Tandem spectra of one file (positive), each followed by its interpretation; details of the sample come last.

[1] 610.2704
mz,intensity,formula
233.1171,100,C14H17O3+
143.0702,54,C7H11O3+
163.1117,51,C11H15O+
205.1222,39,C13H17O2+
215.1065,39,C14H15O2+
269.1380,37,C14H21O5+
251.1278,37,C14H19O4+
125.0599,30,C7H9O2+
191.1070,29,C12H15O2+
173.0958,25,C12H13O+
187.1122,16,C13H15O+
151.0754,8,C9H11O2+
145.1010,7,C11H13+
177.1268,7,C12H17O+
209.1172,7,C12H17O3+
97.0651,6,C6H9O+
147.1167,5,C11H15+
139.0756,4,
Annotation?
C26H44NO15+; most likely C26H40O15 as [M+NH4]+. No structure assigned. Estimated probability 0.98. RT 4.4 min.

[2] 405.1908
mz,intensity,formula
167.0702,100,C9H11O3+
193.0859,29,C11H13O3+
163.0753,22,C10H11O2+
181.0858,7,C10H13O3+
161.0597,7,C10H9O2+
355.1538,6,C21H23O5+ (loss of CH6O2)
131.0492,4,
151.0753,4,
179.0701,4,
323.1279,4,
177.0910,3,
107.0494,3,
219.1014,3,
187.0752,2,
137.0597,2,
233.1172,2,
387.1807,2,
147.0440,2,
What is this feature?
Ion formula C22H29O7+; adduct and structure open. Estimated probability 1.00. RT 4.3 min.

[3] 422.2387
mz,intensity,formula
207.1379,100,C13H19O2+
161.1325,86,C12H17+
179.1430,43,C12H19O+
225.1483,37,C13H21O3+
151.0754,14,
107.0858,10,C8H11+
119.0858,10,C9H11+
189.1274,10,C13H17O+
165.0909,6,C10H13O2+
105.0701,5,C8H9+
225.1149,5,
207.1023,4,
85.0290,3,
135.1167,3,C10H15+
161.0970,2,
What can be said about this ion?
Level 3: related to the [M+NH4]+ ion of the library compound, CC1=C(COC2OC(CO)C(O)C(O)C2O)C(C(CO)C(=O)O)CC1, with +C3H6 (+42.0470 Da). 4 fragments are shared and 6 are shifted. Ion C19H36NO9+, neutral C19H32O9. Treat the relationship as a lead only. RT 4.3 min.

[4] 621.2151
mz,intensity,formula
621.2149,100,C28H38NaO14+ precursor
459.1622,26,C22H28NaO9+
381.1153,19,C16H22NaO9+
395.1310,16,C17H24NaO9+
232.0704,12,C11H13NaO4+•
205.0472,8,C9H10NaO4+
249.0730,5,C11H14NaO5+
411.1267,4,C17H24NaO10+
393.1177,2,C19H21O9+
233.0784,1,C11H14NaO4+
591.1994,1,
590.1914,1,
367.1013,1,
245.0784,1,
185.0412,1,
337.0889,1,
Annotation?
C28H38NaO14+; most likely C28H38O14 as [M+Na]+. No structure assigned. Class: Lignan glycosides. Estimated probability 0.99. RT 4.2 min.
Candidates for C28H38O14 [M+Na]+, with the chance of each: 0.44 COc1cc(C=CCO)cc(OC)c1OC(CO)C(O)c1cc(OC)c(OC2OC(CO)C(O)C(O)C2O)c(OC)c1; 0.04 COc1cc(C(O)C(COC2OC(CO)C(O)C(O)C2O)Oc2c(OC)cc(CC=CO)cc2OC)cc(OC)c1O; 0.04 COc1cc(OC(CO)C(O)c2cc(OC)c(OC3OC(CO)C(O)C(O)C3O)c(OC)c2)c(OC)cc1C=CCO; 0.48 not listed

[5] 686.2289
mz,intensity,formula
207.0653,100,C11H11O4+
167.0338,69,C8H7O4+
97.0288,53,C5H5O2+
321.0961,44,C16H17O7+
275.0918,37,C15H15O5+
303.0851,7,
166.0858,6,C9H12NO2+
488.3386,5,
175.0381,5,C10H7O3+
339.1083,5,C16H19O8+
247.0979,5,
203.1063,5,C13H15O2+
506.3447,5,
83.0498,4,C5H7O+
95.0868,4,
550.2988,4,
214.0591,4,
Which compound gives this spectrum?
C30H40NO17+; most likely C30H36O17 as [M+NH4]+. No structure assigned. Class: Tannins. Estimated probability 0.98. RT 4.4 min.

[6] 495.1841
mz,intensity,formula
451.1936,100,C21H32NaO9+ (loss of CO2)
495.1828,85,C22H32NaO11+ precursor
409.1832,25,C19H30NaO8+ (loss of C3H2O3)
289.0521,14,C9H14NaO9+
229.1203,11,C13H18NaO2+
477.1729,5,C22H30NaO10+ (loss of H2O)
187.0753,5,C12H11O2+
120.0807,4,
433.1853,3,
245.0624,3,
247.1294,3,
175.1481,3,
208.1901,2,
88.0999,2,
492.4960,2,
212.1734,2,
461.7151,2,
What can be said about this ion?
C22H32NaO11+; most likely C22H32O11 as [M+Na]+. No structure assigned. Estimated probability 0.92. RT 4.5 min.

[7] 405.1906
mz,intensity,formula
167.0702,100,C9H11O3+
193.0859,29,C11H13O3+
163.0752,22,C10H11O2+
181.0858,7,C10H13O3+
161.0598,7,C10H9O2+
355.1540,5,C21H23O5+ (loss of CH6O2)
323.1269,4,C20H19O4+ (loss of C2H10O3)
151.0753,4,
131.0493,3,
137.0597,3,
177.0909,3,
161.1326,3,
107.0494,3,
179.0699,3,
237.1121,3,
147.0439,2,
219.1010,2,
233.1167,2,
What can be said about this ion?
Ion formula C22H29O7+; adduct and structure open. Estimated probability 1.00. RT 4.3 min.

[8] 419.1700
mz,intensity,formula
161.0596,100,C10H9O2+
193.0857,41,C11H13O3+
249.1129,24,C14H17O4+
133.0647,21,C9H9O+
191.0697,18,C11H11O3+
401.1613,16,C22H25O7+ (loss of H2O)
167.0700,11,C9H11O3+
219.1015,11,C13H15O3+
183.0650,10,C9H11O4+
105.0703,9,C8H9+
85.0290,8,C4H5O2+
209.0805,8,C11H13O4+
177.0550,6,C10H9O3+
71.0499,6,C4H7O+
369.1336,6,C21H21O6+ (loss of CH6O2)
181.0497,6,C9H9O4+
231.1017,4,C14H15O3+
217.0865,4,
What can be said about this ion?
Ion formula C22H27O8+; adduct and structure open. Estimated probability 1.00. RT 4.2 min.

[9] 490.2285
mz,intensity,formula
189.1274,100,C13H17O+
207.1382,24,C13H19O2+
147.1168,14,C11H15+
123.1173,12,C9H15+
145.1011,9,C11H13+
85.0290,7,C4H5O2+
225.1483,7,C13H21O3+
171.1170,3,
127.0388,3,
328.1527,3,
119.0858,3,
246.0838,2,
245.0811,2,
433.4071,2,
Annotation?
C22H36NO11+; most likely C22H32O11 as [M+NH4]+. No structure assigned. Estimated probability 0.98. RT 4.4 min.

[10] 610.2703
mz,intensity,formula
233.1171,100,C14H17O3+
215.1066,96,C14H15O2+
251.1277,84,C14H19O4+
269.1383,83,C14H21O5+
205.1223,71,C13H17O2+
143.0703,55,C7H11O3+
187.1119,27,C13H15O+
125.0599,26,C7H9O2+
157.0859,22,C8H13O3+
191.1064,20,C12H15O2+
223.1329,19,C13H19O3+
173.0960,17,C12H13O+
163.1119,14,C11H15O+
177.1278,11,C12H17O+
145.1012,10,C11H13+
151.0757,7,C9H11O2+
105.0703,7,C8H9+
209.1176,6,C12H17O3+
Annotation?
Ion formula C26H44NO15+; adduct and structure open. Estimated probability 1.00. RT 4.4 min.

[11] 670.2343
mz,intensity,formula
207.0652,100,C11H11O4+
167.0339,78,C8H7O4+
97.0288,55,C5H5O2+
321.0967,51,C16H17O7+
275.0915,40,C15H15O5+
454.3309,13,
339.1069,9,C16H19O8+
303.0855,8,C16H15O6+
257.0807,6,C15H13O4+
175.0388,6,C10H7O3+
247.0974,5,C14H15O4+
219.1014,4,
155.0704,4,
166.0863,4,
181.0491,3,
149.0231,3,
219.0659,2,
498.2909,2,
Which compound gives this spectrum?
C30H40NO16+; most likely C30H36O16 as [M+NH4]+. No structure assigned. Estimated probability 0.99. RT 4.6 min.

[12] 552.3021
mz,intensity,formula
209.1535,100,C13H21O2+
191.1430,93,C13H19O+
85.0290,46,C4H5O2+
129.0547,39,C6H9O3+
173.1326,21,C13H17+
355.2106,18,C19H31O6+
147.0651,17,C6H11O4+
517.2607,14,
153.0909,11,C9H13O2+
371.2065,6,C19H31O7+
164.0915,5,C6H14NO4+
127.0389,5,C6H7O3+
309.1171,4,C12H21O9+
227.1637,4,
97.0288,4,
111.0441,3,
175.1487,3,
219.0646,3,
Annotation?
C25H46NO12+; most likely C25H42O12 as [M+NH4]+. No structure assigned. Estimated probability 0.93. RT 4.0 min.

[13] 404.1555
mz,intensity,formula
193.0860,100,C11H13O3+
91.0547,37,C7H7+
211.0965,33,C11H15O4+
137.0598,14,C8H9O2+
141.0182,8,C6H5O4+
75.0447,3,
159.0289,2,
Identity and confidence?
C17H26NO10+; most likely C17H22O10 as [M+NH4]+. No structure assigned. Class: Organooxygen compounds. Estimated probability 1.00. RT 4.5 min.
Candidates for C17H22O10 [M+NH4]+, with the chance of each: 0.07 O=C(Cc1ccccc1)OCC(CO)OC1OC(C(=O)O)C(O)C(O)C1O (in silico); 0.04 O=C(Cc1ccccc1)OCC(O)COC1OC(C(=O)O)C(O)C(O)C1O (in silico); 0.89 not listed

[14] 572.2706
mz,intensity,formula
137.0597,100,C8H9O2+
163.0753,86,C10H11O2+
167.0702,82,C9H11O3+
357.1693,64,
375.1798,41,C21H27O6+
325.1431,34,
151.0753,16,C9H11O2+
203.1065,12,C13H15O2+
175.0754,9,C11H11O2+
193.0858,8,C11H13O3+
572.2778,7,
293.1172,7,C19H17O3+
179.0701,5,C10H11O3+
219.1025,5,C13H15O3+
233.1168,5,C14H17O3+
187.0750,4,C12H11O2+
133.0650,4,
131.0493,4,
Best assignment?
C27H42NO12+; most likely C27H38O12 as [M+NH4]+. No structure assigned. Class: Lignan glycosides. Estimated probability 1.00. RT 4.4 min.
Candidates for C27H38O12 [M+NH4]+, with the chance of each: 0.11 COc1cc(CC(COC2OC(CO)C(O)C(O)C2O)C(CO)Cc2cc(OC)c(O)c(OC)c2)ccc1O (in silico); 0.06 COc1cc(CC(CO)C(COC2OC(CO)C(O)C(O)C2O)Cc2cc(OC)c(O)c(OC)c2)ccc1O (in silico); 0.83 not listed

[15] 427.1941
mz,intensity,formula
427.1941,100,C19H32NaO9+ precursor
203.0526,22,C6H12NaO6+
265.1048,8,C12H18NaO5+
247.1305,7,C13H20NaO3+
383.2042,5,C18H32NaO7+ (loss of CO2)
151.0754,4,C9H11O2+
265.1411,3,C13H22NaO4+
185.0421,2,C6H10NaO5+
365.1936,2,C18H30NaO6+ (loss of CH2O3)
191.1067,2,C12H15O2+
97.0290,1,C5H5O2+
409.1830,1,C19H30NaO8+ (loss of H2O)
295.0948,1,
143.0316,1,
96.9066,1,
205.1217,1,
203.1802,1,
Identity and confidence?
C19H32NaO9+; most likely C19H32O9 as [M+Na]+. No structure assigned. Estimated probability 0.99. RT 4.4 min.

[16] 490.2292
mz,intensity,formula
189.1274,100,C13H17O+
207.1379,43,C13H19O2+
147.1169,12,C11H15+
145.1012,9,C11H13+
328.1536,9,C19H22NO4+
127.0391,4,
177.0548,4,
85.0290,3,
171.1168,2,
145.0497,2,
225.1485,2,
133.0648,2,
Annotation?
C22H36NO11+; most likely C22H32O11 as [M+NH4]+. No structure assigned. Estimated probability 0.96. RT 4.5 min.

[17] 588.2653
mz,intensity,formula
167.0703,100,C9H11O3+
153.0545,63,C8H9O3+
373.1645,51,
179.0705,48,C10H11O3+
391.1754,47,C21H27O7+
341.1382,37,
163.0753,29,C10H11O2+
193.0861,14,C11H13O3+
588.2634,10,C27H42NO13+ precursor
219.1018,10,C13H15O3+
237.1123,10,C13H17O4+
151.0754,7,C9H11O2+
149.0600,7,C9H9O2+
445.0933,6,
137.0595,6,C8H9O2+
223.0964,5,C12H15O4+
147.0442,5,C9H7O2+
233.1173,5,C14H17O3+
Annotation?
C27H42NO13+; most likely C27H38O13 as [M+NH4]+. No structure assigned. Class: Lignan glycosides. Estimated probability 0.96. RT 4.1 min.

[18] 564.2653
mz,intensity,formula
223.1328,100,C13H19O3+
205.1224,28,C13H17O2+
367.1025,27,
385.1855,10,C19H29O8+
149.0961,10,C10H13O+
385.1130,8,
187.1118,6,C13H15O+
85.0290,4,C4H5O2+
145.0492,3,
What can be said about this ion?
C25H42NO13+; most likely C25H38O13 as [M+NH4]+. No structure assigned. Estimated probability 0.97. RT 4.0 min.

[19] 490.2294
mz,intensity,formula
189.1273,100,C13H17O+
207.1380,24,C13H19O2+
147.1168,16,C11H15+
145.1012,11,C11H13+
123.1170,9,C9H15+
85.0290,8,C4H5O2+
225.1486,5,C13H21O3+
127.0390,5,C6H7O3+
171.1167,3,
133.0649,3,
119.0858,2,
105.0187,2,
Which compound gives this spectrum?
C22H36NO11+; most likely C22H32O11 as [M+NH4]+. No structure assigned. Estimated probability 0.98. RT 4.3 min.

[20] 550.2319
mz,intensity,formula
231.1379,100,C15H19O2+
249.1482,62,C15H21O3+
267.1589,58,C15H23O4+
191.1066,31,C12H15O2+
203.1430,29,C14H19O+
135.1169,27,C10H15+
133.1013,26,C10H13+
137.0961,20,C9H13O+
83.0497,19,C5H7O+
388.1775,13,C18H30NO6S+
209.1166,13,C12H17O3+
122.0271,10,C3H8NO2S+
221.1534,10,C14H21O2+
189.1275,8,C13H17O+
149.0957,7,C10H13O+
85.0287,6,C4H5O2+
284.0795,6,C9H18NO7S+
115.0392,5,C5H7O3+
Which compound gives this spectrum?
C24H40NO11S+; most likely C24H39NO11S as [M+H]+. No structure assigned. Class: Prenol lipids. Estimated probability 0.93. RT 4.0 min.

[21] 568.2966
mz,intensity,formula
207.1378,100,C13H19O2+
161.1325,81,C12H17+
239.1638,71,C14H23O3+
179.1431,45,C12H19O+
221.1534,35,C14H21O2+
165.0919,20,C10H13O2+
225.1497,19,
335.2231,15,
267.1024,13,C17H15O3+
317.2136,10,
353.2320,9,C20H33O5+
151.0756,9,C9H11O2+
105.0703,7,C8H9+
97.0292,7,C5H5O2+
495.4938,7,
107.0858,7,C8H11+
167.0710,7,C9H11O3+
456.3916,7,
What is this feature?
C25H46NO13+; most likely C25H42O13 as [M+NH4]+. No structure assigned. Estimated probability 0.96. RT 4.6 min.

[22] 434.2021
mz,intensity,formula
85.0289,100,C4H5O2+
129.0547,71,C6H9O3+
71.0498,52,C4H7O+
147.0653,44,C6H11O4+
237.1124,27,C13H17O4+
116.1077,16,
91.0552,15,C7H7+
191.1073,13,C12H15O2+
209.1536,12,C13H21O2+
219.1742,11,C15H23O+
255.1234,10,C13H19O5+
97.0289,10,C5H5O2+
164.0921,9,C6H14NO4+
75.0447,9,C3H7O2+
127.0389,9,C6H7O3+
416.3033,8,
111.0453,8,
219.1025,6,C13H15O3+
Which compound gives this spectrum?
Ion formula C19H32NO10+; adduct and structure open. Class: Organooxygen compounds. Estimated probability 1.00. RT 3.9 min.

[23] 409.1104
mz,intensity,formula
409.1107,100,C17H22NaO10+ precursor
247.0574,29,C11H12NaO5+
185.0423,8,C6H10NaO5+
246.0482,3,
157.2062,2,
338.0553,2,
108.0410,2,
165.0554,2,C9H9O3+
229.0816,2,
61.9461,2,
50.0768,1,
Annotation?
C17H22NaO10+; most likely C17H22O10 as [M+Na]+. No structure assigned. Class: Organooxygen compounds. Estimated probability 0.97. RT 3.9 min.
Candidates for C17H22O10 [M+Na]+, with the chance of each: 0.48 Sinapic acid O-glucoside, COc1cc(C=CC(=O)O)cc(OC)c1OC1OC(CO)C(O)C(O)C1O; 0.03 Sinapoylhexoside, COc1cc(C=CC(=O)OC2OC(CO)C(O)C(O)C2O)cc(OC)c1O; 0.49 not listed

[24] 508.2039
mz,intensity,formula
85.0289,100,C4H5O2+
183.0652,83,C9H11O4+
129.0547,81,C6H9O3+
71.0498,55,C4H7O+
147.0652,25,C6H11O4+
83.0498,9,C5H7O+
111.0441,9,C6H7O2+
151.0385,7,C8H7O3+
75.0447,6,C3H7O2+
57.0342,6,C3H5O+
127.0391,6,C6H7O3+
285.0757,4,
145.0495,4,C6H9O4+
255.0864,4,C12H15O6+
164.0916,3,C6H14NO4+
346.1290,3,
107.0498,3,
97.0289,2,C5H5O2+
Annotation?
Level 3: related to the [M+NH4]+ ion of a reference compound, COC(=O)c1ccccc1OC1OC(CO)C(O)C(O)C1OC1OC(C)C(O)C(O)C1O, with +CH2O (+30.0106 Da). 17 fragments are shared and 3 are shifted. Ion C21H34NO13+, neutral C21H30O13. RT 4.0 min.

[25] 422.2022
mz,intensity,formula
207.1378,100,C13H19O2+
207.1017,93,C12H15O3+
165.0910,87,C10H13O2+
161.0961,48,C11H13O+
225.1478,41,C13H21O3+
225.1124,40,C12H17O4+
161.1325,39,C12H17+
179.1429,21,C12H19O+
151.0753,15,C9H11O2+
107.0858,13,C8H11+
189.1275,12,C13H17O+
137.0961,12,C9H13O+
189.0910,12,C12H13O2+
85.0289,6,C4H5O2+
119.0857,6,C9H11+
107.0495,6,C7H7O+
147.0808,6,C10H11O+
179.1071,6,C11H15O2+
Identity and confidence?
C18H32NO10+; most likely C18H28O10 as [M+NH4]+. No structure assigned. Estimated probability 0.96. RT 4.4 min.

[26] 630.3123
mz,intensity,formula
167.0703,100,C9H11O3+
405.1908,60,C22H29O7+
355.1538,33,
193.0859,32,C11H13O3+
163.0757,21,C10H11O2+
387.1803,18,
137.0598,11,C8H9O2+
85.0290,10,C4H5O2+
233.1180,8,C14H17O3+
251.1285,7,C14H19O4+
181.0859,6,C10H13O3+
179.0706,6,C10H11O3+
323.1264,6,
237.1128,6,C13H17O4+
219.1016,4,C13H15O3+
209.0811,4,C11H13O4+
177.0917,4,
129.0540,4,
Annotation?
C30H48NO13+; most likely C30H44O13 as [M+NH4]+. No structure assigned. Estimated probability 0.97. RT 4.3 min.

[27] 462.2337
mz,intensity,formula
229.1222,100,C15H17O2+
247.1328,56,C15H19O3+
189.1273,50,C13H17O+
173.1325,34,C13H17+
235.1327,21,C14H19O3+
201.1273,20,C14H17O+
119.0857,14,C9H11+
219.1379,13,C14H19O2+
113.0600,10,C6H9O2+
107.0858,9,C8H11+
105.0702,9,C8H9+
217.1223,9,C14H17O2+
149.0961,8,C10H13O+
147.0803,8,C10H11O+
191.0703,8,C11H11O3+
171.1169,8,C13H15+
211.1117,5,C15H15O+
157.1013,5,C12H13+
What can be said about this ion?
C21H36NO10+; most likely C21H32O10 as [M+NH4]+. No structure assigned. Estimated probability 0.98. RT 4.3 min.

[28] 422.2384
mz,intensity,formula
207.1017,100,C12H15O3+
207.1377,93,C13H19O2+
165.0910,72,C10H13O2+
225.1125,54,C12H17O4+
225.1481,52,C13H21O3+
161.1324,30,C12H17+
161.0960,30,C11H13O+
179.1431,19,C12H19O+
151.0755,13,C9H11O2+
189.1270,9,C13H17O+
189.0910,9,C12H13O2+
137.0963,9,C9H13O+
107.0860,6,C8H11+
147.0804,5,C10H11O+
243.1590,4,C13H23O4+
135.1169,4,
243.1223,3,
119.0858,3,
What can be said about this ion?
C19H36NO9+; most likely C19H32O9 as [M+NH4]+. No structure assigned. Estimated probability 0.98. RT 4.4 min.

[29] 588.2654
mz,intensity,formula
167.0702,100,C9H11O3+
179.0703,61,C10H11O3+
153.0546,60,C8H9O3+
391.1747,50,C21H27O7+
373.1641,44,
341.1382,33,
163.0749,27,C10H11O2+
137.0598,27,C8H9O2+
588.2697,19,C27H42NO13+ precursor
193.0858,18,C11H13O3+
181.0855,10,C10H13O3+
219.1009,10,C13H15O3+
149.0599,9,C9H9O2+
151.0757,9,C9H11O2+
237.1129,7,C13H17O4+
355.1486,6,
384.9771,5,
209.9457,4,
What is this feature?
C27H42NO13+; most likely C27H38O13 as [M+NH4]+. No structure assigned. Class: Lignan glycosides. Estimated probability 0.95. RT 4.1 min.

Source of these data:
Species: Epiphyllum oxypetalum
Acquired on: Orbitrap Fusion
Setting: botanical garden, adult live plants
Material: leaf
Study: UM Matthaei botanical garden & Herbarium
Keywords: Plant peptides
Accession: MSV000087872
